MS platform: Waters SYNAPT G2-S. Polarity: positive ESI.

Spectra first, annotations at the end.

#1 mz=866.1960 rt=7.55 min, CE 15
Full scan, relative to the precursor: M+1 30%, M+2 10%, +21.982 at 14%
strong (>30%): 359.200 866.198 [C27H47N7O17P3S+ precursor]
medium (5-30%): 136.062 261.127 360.204 428.037
weak (<5%): 159.060 [C6H11N2OS+] 257.132 330.062 361.195 361.205 429.040
#2 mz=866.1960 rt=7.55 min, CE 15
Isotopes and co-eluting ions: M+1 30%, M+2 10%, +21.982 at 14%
strong (>30%): 359.201 866.196 [C27H47N7O17P3S+ precursor]
medium (5-30%): 136.062 159.059 [C6H11N2OS+] 261.127 360.203 428.037
weak (<5%): 99.056 184.097 257.132 361.194 361.204 429.043
#3 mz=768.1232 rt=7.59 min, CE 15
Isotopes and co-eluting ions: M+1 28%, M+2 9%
strong (>30%): 261.127
medium (5-30%): 136.062 159.059 [C6H11N2OS+] 243.120 262.131 263.123 410.026 428.033 428.042 768.113 [C21H37N7O16P3S+ precursor] 768.127 [C21H37N7O16P3S+ precursor]
weak (<5%): 132.049 133.051 243.115 330.058 430.041 635.736 666.365
#4 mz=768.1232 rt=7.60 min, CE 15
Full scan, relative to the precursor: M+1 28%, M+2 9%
strong (>30%): 261.126 768.125 [C21H37N7O16P3S+ precursor]
medium (5-30%): 114.037 [C5H8NS+] 130.085 132.049 [C5H10NOS+] 136.062 159.060 184.094 220.092 243.115 262.130 312.045 341.092 428.035 428.046
weak (<5%): 131.065 [C5H11N2S+] 330.071 513.432
#5 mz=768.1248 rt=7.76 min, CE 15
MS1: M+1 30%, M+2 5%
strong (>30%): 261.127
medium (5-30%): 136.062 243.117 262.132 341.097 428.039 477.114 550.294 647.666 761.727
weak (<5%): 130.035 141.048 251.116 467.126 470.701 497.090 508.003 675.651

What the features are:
1 (866.1960): Ion formula C27H47N7O17P3S+; adduct and structure open. Likely class: Fatty Acyls.
2 (866.1960): Ion formula C27H47N7O17P3S+; adduct and structure open. Likely class: Fatty Acyls.
3 (768.1232): Coenzyme a, CC(C)(COP(=O)(O)OP(=O)(O)OCC1OC(n2cnc3c(N)ncnc32)C(O)C1OP(=O)(O)O)C(O)C(=O)NCCC(=O)NCCS or a close isomer (C21H36N7O16P3S, [M+H]+). Likely class: Purine nucleotides.
Ranked candidates for C21H36N7O16P3S [M+H]+: Coenzyme a, CC(C)(COP(=O)(O)OP(=O)(O)OCC1OC(n2cnc3c(N)ncnc32)C(O)C1OP(=O)(O)O)C(O)C(=O)NCCC(=O)NCCS: 46% | other: 54%
4 (768.1232): Coenzyme a, CC(C)(COP(=O)(O)OP(=O)(O)OCC1OC(n2cnc3c(N)ncnc32)C(O)C1OP(=O)(O)O)C(O)C(=O)NCCC(=O)NCCS or a close isomer (C21H36N7O16P3S, [M+H]+).
Ranked candidates for C21H36N7O16P3S [M+H]+: Coenzyme a, CC(C)(COP(=O)(O)OP(=O)(O)OCC1OC(n2cnc3c(N)ncnc32)C(O)C1OP(=O)(O)O)C(O)C(=O)NCCC(=O)NCCS: 45% | other: 55%
5 (768.1248): Coenzyme a, CC(C)(COP(=O)(O)OP(=O)(O)OCC1OC(n2cnc3c(N)ncnc32)C(O)C1OP(=O)(O)O)C(O)C(=O)NCCC(=O)NCCS or a close isomer (C21H36N7O16P3S, [M+H]+). Likely class: Purine nucleotides.
Ranked candidates for C21H36N7O16P3S [M+H]+: Coenzyme a, CC(C)(COP(=O)(O)OP(=O)(O)OCC1OC(n2cnc3c(N)ncnc32)C(O)C1OP(=O)(O)O)C(O)C(=O)NCCC(=O)NCCS: 45% | other: 55%
